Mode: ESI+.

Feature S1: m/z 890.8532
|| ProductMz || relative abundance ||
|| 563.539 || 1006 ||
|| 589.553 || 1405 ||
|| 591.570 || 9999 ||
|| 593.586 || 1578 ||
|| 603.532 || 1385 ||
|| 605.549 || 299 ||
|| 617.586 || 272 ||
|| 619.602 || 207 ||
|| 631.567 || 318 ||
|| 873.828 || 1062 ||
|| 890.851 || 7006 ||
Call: Best ion formula, uncertain: C57H112NO5+. tR 671 s.
Annotated peaks: 563.539: C37H71O3+; 589.553: C39H73O3+; 591.570: C39H75O3+; 593.586: C39H77O3+; 873.828: C57H109O5+; 890.851: C57H112NO5+ (precursor)

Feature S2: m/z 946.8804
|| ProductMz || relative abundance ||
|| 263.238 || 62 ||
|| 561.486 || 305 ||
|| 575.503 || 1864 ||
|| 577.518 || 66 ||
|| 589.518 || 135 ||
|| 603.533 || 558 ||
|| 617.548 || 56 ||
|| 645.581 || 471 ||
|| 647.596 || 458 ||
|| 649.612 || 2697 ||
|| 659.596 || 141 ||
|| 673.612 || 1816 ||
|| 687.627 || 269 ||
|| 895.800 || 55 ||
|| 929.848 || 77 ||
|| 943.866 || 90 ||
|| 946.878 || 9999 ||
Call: triacylglycerol; TG 57:2; C60H112O6; [M+NH4]+. tR 672 s.
Annotated peaks: 561.486: C36H65O4+; 575.503: C37H67O4+; 589.518: C38H69O4+; 603.533: C39H71O4+; 645.581: C42H77O4+; 647.596: C42H79O4+; 649.612: C42H81O4+; 659.596: C43H79O4+; 673.612: C44H81O4+; 687.627: C45H83O4+; 946.878: C60H116NO6+ (precursor)

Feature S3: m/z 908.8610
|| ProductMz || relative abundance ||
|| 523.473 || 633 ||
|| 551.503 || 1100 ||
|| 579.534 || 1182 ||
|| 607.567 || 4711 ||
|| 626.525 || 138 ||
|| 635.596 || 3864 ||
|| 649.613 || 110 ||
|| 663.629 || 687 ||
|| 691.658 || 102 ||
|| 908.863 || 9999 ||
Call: Level 3: TG 54:0 | C57H110O6 | [M+NH4]+. tR 676 s.
Annotated peaks: 523.473: C33H63O4+; 551.503: C35H67O4+; 579.534: C37H71O4+; 607.567: C39H75O4+; 635.596: C41H79O4+; 663.629: C43H83O4+; 908.863: C57H114NO6+ (precursor)

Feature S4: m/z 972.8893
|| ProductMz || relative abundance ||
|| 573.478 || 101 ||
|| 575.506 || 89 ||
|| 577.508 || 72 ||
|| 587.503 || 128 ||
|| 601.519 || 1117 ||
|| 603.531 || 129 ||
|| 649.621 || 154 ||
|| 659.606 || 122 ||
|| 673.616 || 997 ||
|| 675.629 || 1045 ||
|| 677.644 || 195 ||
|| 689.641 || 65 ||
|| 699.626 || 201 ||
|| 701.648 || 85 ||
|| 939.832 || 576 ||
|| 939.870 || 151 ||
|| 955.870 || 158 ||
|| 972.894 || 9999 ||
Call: Level 3: TG 59:3 | C62H114O6 | [M+NH4]+. tR 677 s.
Annotated peaks: 575.506: C37H67O4+; 587.503: C38H67O4+; 601.519: C39H69O4+; 673.616: C44H81O4+; 675.629: C44H83O4+; 677.644: C44H85O4+; 689.641: C45H85O4+; 699.626: C46H83O4+; 701.648: C46H85O4+; 955.870: C62H115O6+; 972.894: C62H118NO6+ (precursor)

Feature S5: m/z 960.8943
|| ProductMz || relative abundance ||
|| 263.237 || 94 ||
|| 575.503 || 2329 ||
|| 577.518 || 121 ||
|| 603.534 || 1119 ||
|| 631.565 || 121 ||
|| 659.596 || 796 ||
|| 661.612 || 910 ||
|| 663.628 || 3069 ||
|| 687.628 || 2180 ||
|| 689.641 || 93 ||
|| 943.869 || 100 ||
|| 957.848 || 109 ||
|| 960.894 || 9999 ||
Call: Lipid: TG 58:2 (C61H114O6, [M+NH4]+). Only the total of carbons and double bonds is known. tR 679 s.
Annotated peaks: 575.503: C37H67O4+; 603.534: C39H71O4+; 659.596: C43H79O4+; 661.612: C43H81O4+; 663.628: C43H83O4+; 687.628: C45H83O4+; 960.894: C61H118NO6+ (precursor)

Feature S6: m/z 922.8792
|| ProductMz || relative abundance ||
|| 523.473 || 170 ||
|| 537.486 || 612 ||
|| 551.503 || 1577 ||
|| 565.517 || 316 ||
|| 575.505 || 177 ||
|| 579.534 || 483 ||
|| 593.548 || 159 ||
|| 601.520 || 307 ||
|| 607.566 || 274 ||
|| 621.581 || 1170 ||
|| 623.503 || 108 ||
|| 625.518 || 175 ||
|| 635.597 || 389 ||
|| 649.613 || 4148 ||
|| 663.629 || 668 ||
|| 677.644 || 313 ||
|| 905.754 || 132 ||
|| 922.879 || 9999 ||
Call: [M+NH4]+ of TG 55:0, C58H112O6 (rule-based lipid annotation). tR 682 s.
Annotated peaks: 523.473: C33H63O4+; 537.486: C34H65O4+; 551.503: C35H67O4+; 565.517: C36H69O4+; 579.534: C37H71O4+; 607.566: C39H75O4+; 621.581: C40H77O4+; 635.597: C41H79O4+; 649.613: C42H81O4+; 663.629: C43H83O4+; 677.644: C44H85O4+; 922.879: C58H116NO6+ (precursor)

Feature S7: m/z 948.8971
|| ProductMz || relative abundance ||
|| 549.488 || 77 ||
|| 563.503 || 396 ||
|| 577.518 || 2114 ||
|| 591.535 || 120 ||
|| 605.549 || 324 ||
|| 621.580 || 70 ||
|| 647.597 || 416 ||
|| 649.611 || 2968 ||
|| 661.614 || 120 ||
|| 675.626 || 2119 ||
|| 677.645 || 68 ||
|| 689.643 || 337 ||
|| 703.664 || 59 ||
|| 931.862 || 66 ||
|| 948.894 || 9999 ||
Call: Lipid: TG 57:1 (C60H114O6, [M+NH4]+). tR 684 s.
Annotated peaks: 563.503: C36H67O4+; 577.518: C37H69O4+; 591.535: C38H71O4+; 605.549: C39H73O4+; 647.597: C42H79O4+; 649.611: C42H81O4+; 661.614: C43H81O4+; 675.626: C44H83O4+; 689.643: C45H85O4+; 948.894: C60H118NO6+ (precursor)

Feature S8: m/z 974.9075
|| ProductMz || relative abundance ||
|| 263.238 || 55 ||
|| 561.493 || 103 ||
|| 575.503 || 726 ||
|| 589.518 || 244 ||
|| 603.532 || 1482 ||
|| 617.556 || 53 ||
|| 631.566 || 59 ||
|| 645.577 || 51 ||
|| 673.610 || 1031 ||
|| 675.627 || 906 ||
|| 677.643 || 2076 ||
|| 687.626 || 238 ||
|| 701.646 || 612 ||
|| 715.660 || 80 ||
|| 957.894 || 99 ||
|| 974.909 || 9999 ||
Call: [M+NH4]+ of TG 59:2, C62H116O6 (rule-based lipid annotation). tR 687 s.
Annotated peaks: 575.503: C37H67O4+; 589.518: C38H69O4+; 603.532: C39H71O4+; 673.610: C44H81O4+; 675.627: C44H83O4+; 677.643: C44H85O4+; 687.626: C45H83O4+; 701.646: C46H85O4+; 974.909: C62H120NO6+ (precursor)

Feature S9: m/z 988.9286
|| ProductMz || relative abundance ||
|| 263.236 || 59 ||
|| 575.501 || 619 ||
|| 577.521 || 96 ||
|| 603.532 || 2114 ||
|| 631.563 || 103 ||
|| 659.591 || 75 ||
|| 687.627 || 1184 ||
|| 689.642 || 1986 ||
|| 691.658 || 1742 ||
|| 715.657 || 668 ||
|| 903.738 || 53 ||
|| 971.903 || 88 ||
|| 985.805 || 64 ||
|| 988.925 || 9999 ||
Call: Level 3: TG 60:2 | C63H118O6 | [M+NH4]+. tR 694 s.
Annotated peaks: 575.501: C37H67O4+; 577.521: C37H69O4+; 603.532: C39H71O4+; 631.563: C41H75O4+; 687.627: C45H83O4+; 689.642: C45H85O4+; 691.658: C45H87O4+; 715.657: C47H87O4+; 971.903: C63H119O6+; 988.925: C63H122NO6+ (precursor)

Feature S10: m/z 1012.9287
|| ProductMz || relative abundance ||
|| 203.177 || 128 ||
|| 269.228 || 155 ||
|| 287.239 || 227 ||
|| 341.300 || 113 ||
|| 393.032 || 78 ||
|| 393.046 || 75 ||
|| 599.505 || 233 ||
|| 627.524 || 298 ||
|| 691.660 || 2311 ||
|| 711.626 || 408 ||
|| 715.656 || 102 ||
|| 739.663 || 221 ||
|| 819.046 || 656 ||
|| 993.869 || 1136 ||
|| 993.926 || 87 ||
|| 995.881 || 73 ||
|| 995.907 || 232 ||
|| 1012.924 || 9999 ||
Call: Lipid: TG 62:4 (C65H118O6, [M+NH4]+). tR 695 s.
Annotated peaks: 269.228: C20H29+; 599.505: C39H67O4+; 627.524: C40H69NO4+•; 691.660: C45H87O4+; 711.626: C47H83O4+; 715.656: C47H87O4+; 739.663: C49H87O4+; 1012.924: C65H122NO6+ (precursor)

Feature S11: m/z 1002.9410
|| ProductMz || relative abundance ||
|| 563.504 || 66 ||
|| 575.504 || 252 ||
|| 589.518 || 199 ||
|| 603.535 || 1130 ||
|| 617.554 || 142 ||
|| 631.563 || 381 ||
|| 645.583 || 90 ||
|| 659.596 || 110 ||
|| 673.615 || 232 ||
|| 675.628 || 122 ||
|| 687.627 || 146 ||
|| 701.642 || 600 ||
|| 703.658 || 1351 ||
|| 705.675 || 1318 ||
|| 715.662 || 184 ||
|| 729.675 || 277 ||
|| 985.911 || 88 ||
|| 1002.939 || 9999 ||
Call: Level 3: TG 61:2 | C64H120O6 | [M+NH4]+. Only the total of carbons and double bonds is known. tR 702 s.
Annotated peaks: 563.504: C36H67O4+; 575.504: C37H67O4+; 589.518: C38H69O4+; 603.535: C39H71O4+; 617.554: C40H73O4+; 631.563: C41H75O4+; 645.583: C42H77O4+; 659.596: C43H79O4+; 673.615: C44H81O4+; 675.628: C44H83O4+; 687.627: C45H83O4+; 701.642: C46H85O4+; 703.658: C46H87O4+; 705.675: C46H89O4+; 715.662: C47H87O4+; 729.675: C48H89O4+; 985.911: C64H121O6+; 1002.939: C64H124NO6+ (precursor)

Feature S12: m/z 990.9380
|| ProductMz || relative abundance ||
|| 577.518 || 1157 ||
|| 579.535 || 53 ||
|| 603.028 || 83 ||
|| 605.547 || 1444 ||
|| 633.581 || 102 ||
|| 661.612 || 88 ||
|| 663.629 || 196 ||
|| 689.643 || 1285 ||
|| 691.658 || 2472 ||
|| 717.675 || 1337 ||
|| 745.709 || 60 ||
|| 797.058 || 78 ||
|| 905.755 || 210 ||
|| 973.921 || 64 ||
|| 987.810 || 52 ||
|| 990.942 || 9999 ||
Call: Lipid: TG 60:1 (C63H120O6, [M+NH4]+). Sum composition; the individual chains are not resolved. tR 710 s.
Annotated peaks: 577.518: C37H69O4+; 605.547: C39H73O4+; 633.581: C41H77O4+; 663.629: C43H83O4+; 689.643: C45H85O4+; 691.658: C45H87O4+; 717.675: C47H89O4+; 990.942: C63H124NO6+ (precursor)

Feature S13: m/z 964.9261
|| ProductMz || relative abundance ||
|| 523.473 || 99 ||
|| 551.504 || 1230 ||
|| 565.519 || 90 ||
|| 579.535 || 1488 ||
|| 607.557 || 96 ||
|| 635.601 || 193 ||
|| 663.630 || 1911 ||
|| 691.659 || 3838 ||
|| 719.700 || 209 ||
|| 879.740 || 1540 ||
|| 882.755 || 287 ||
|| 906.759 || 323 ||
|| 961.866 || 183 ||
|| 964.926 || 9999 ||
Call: Level 3: TG 58:0 | C61H118O6 | [M+NH4]+. tR 711 s.
Annotated peaks: 551.504: C35H67O4+; 579.535: C37H71O4+; 635.601: C41H79O4+; 663.630: C43H83O4+; 691.659: C45H87O4+; 964.926: C61H122NO6+ (precursor)

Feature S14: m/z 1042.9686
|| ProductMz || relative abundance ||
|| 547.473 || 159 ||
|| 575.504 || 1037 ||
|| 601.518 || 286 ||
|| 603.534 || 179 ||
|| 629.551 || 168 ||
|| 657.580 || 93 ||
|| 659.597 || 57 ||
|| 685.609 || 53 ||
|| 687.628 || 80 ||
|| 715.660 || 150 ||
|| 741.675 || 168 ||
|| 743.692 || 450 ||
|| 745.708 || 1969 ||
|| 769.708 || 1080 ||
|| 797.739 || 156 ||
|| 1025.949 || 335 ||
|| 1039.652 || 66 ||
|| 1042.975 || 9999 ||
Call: Best ion formula, uncertain: C67H128NO6+. tR 715 s.
Annotated peaks: 575.504: C37H67O4+; 601.518: C39H69O4+; 603.534: C39H71O4+; 629.551: C41H73O4+; 657.580: C43H77O4+; 687.628: C45H83O4+; 715.660: C47H87O4+; 741.675: C49H89O4+; 743.692: C49H91O4+; 745.708: C49H93O4+; 769.708: C51H93O4+; 797.739: C53H97O4+; 1025.949: C67H125O6+; 1042.975: C67H128NO6+ (precursor)

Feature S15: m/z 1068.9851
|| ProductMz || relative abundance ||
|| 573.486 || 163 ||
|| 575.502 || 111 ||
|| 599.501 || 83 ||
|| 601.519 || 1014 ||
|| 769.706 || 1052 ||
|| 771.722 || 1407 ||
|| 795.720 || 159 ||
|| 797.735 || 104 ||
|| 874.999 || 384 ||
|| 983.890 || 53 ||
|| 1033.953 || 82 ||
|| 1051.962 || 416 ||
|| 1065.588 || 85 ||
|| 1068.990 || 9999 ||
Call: Likely formula C69H126O6 ([M+NH4]+, ion C69H130NO6+). Likely class: Glycerolipids. tR 717 s.
Annotated peaks: 599.501: C39H67O4+; 601.519: C39H69O4+; 769.706: C51H93O4+; 771.722: C51H95O4+; 795.720: C53H95O4+; 797.735: C53H97O4+; 1033.953: C69H125O5+; 1051.962: C69H127O6+; 1068.990: C69H130NO6+ (precursor)

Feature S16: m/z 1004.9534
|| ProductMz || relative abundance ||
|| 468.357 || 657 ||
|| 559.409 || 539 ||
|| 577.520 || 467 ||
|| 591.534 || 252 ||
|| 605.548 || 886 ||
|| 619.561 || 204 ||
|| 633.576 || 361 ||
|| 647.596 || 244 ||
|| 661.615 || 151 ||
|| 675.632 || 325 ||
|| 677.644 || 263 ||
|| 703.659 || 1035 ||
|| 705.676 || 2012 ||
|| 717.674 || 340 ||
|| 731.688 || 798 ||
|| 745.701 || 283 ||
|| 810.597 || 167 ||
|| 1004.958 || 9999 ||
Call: Level 3: TG 61:1 | C64H122O6 | [M+NH4]+. tR 719 s.
Annotated peaks: 577.520: C37H69O4+; 591.534: C38H71O4+; 605.548: C39H73O4+; 647.596: C42H79O4+; 661.615: C43H81O4+; 675.632: C44H83O4+; 677.644: C44H85O4+; 703.659: C46H87O4+; 705.676: C46H89O4+; 717.674: C47H89O4+; 731.688: C48H91O4+; 1004.958: C64H126NO6+ (precursor)

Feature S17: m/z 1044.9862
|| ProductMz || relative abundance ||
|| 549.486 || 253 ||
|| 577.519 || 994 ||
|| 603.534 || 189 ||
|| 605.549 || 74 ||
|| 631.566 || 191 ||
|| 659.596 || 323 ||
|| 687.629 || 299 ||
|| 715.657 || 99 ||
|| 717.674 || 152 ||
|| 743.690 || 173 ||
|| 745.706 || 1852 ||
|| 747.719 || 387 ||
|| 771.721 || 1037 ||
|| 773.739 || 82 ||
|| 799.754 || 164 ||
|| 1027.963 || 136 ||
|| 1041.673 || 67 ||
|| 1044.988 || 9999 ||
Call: Best ion formula, uncertain: C67H130NO6+. tR 731 s.
Annotated peaks: 577.519: C37H69O4+; 603.534: C39H71O4+; 631.566: C41H75O4+; 659.596: C43H79O4+; 687.629: C45H83O4+; 715.657: C47H87O4+; 717.674: C47H89O4+; 743.690: C49H91O4+; 745.706: C49H93O4+; 747.719: C49H95O4+; 771.721: C51H95O4+; 773.739: C51H97O4+; 799.754: C53H99O4+; 1027.963: C67H127O6+; 1044.988: C67H130NO6+ (precursor)

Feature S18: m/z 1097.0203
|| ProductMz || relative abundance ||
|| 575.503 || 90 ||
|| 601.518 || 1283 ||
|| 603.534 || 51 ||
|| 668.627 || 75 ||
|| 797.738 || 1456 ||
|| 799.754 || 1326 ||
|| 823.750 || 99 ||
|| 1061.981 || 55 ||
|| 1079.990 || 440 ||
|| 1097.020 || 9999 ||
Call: Likely formula C71H130O6 ([M+NH4]+, ion C71H134NO6+). Likely class: Glycerolipids. tR 735 s.
Annotated peaks: 797.738: C53H97O4+; 799.754: C53H99O4+; 823.750: C55H99O4+; 1079.990: C71H131O6+; 1097.020: C71H134NO6+ (precursor)

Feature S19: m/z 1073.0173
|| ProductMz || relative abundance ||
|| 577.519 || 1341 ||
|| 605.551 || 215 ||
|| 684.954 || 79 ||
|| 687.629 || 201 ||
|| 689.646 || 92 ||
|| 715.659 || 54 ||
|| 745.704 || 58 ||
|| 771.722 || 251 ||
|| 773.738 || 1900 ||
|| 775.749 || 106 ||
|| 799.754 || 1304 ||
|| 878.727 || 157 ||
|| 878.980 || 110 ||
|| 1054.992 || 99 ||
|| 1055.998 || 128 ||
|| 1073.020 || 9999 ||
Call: Best ion formula, uncertain: C69H134NO6+. tR 751 s.
Annotated peaks: 605.551: C39H73O4+; 687.629: C45H83O4+; 689.646: C45H85O4+; 771.722: C51H95O4+; 773.738: C51H97O4+; 775.749: C51H99O4+; 799.754: C53H99O4+; 1055.998: C69H131O6+; 1073.020: C69H134NO6+ (precursor)

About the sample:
Organism listed for the study: Homo sapiens/Rattus norvegicus
This injection: method: QTOF positive mode
Title: Metabolomics Workbench ST000661 - GNPS - CHOICE clinical weight loss study
